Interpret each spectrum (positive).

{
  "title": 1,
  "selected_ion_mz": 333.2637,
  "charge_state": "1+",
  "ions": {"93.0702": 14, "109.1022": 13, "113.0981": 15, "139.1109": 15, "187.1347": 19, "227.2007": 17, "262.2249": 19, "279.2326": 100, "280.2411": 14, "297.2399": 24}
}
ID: Composition C18H37O5+; not identified further. Likely class: Fatty Acyls. Estimated probability 0.95. Retention time: 201 s.
Fragment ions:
279.2326 = C18H31O2+ (loss of 3 H2O)
227.2007 = C14H27O2+
139.1109 = C9H15O+
93.0702 = C7H9+
Chance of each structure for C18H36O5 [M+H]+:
Isophloionolic acid, O=C(O)CCCCCCCC(O)C(O)CCCCCCCCO, p=0.18
9,10,12-trihydroxyoctadecanoic acid, CCCCCCC(O)CC(O)C(O)CCCCCCCC(=O)O, p=0.10
9,10,13-trihydroxystearic acid, CCCCCC(O)CCC(O)C(O)CCCCCCCC(=O)O, p=0.05
none of these, p=0.67

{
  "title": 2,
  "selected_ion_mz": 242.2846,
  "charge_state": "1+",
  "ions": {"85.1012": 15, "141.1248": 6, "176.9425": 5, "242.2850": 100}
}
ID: Composition C16H36N+; not identified further. Likely class: Organonitrogen compounds. Estimated probability 1.00. Retention time: 277 s.
Fragment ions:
242.2850 = precursor
85.1012 = C6H13+

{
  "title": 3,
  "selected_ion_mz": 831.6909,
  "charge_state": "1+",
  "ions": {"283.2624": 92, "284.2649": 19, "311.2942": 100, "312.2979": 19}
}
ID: Composition C48H95O10+; not identified further. This ion alone may not settle the call. Estimated probability 0.93. Retention time: 429 s.
Fragment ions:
311.2942 = C20H39O2+
283.2624 = C18H35O2+

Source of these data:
Mass spectrometer: maXis
Sample metadata: run type: blank
Study: AMG 500 09202016
Repository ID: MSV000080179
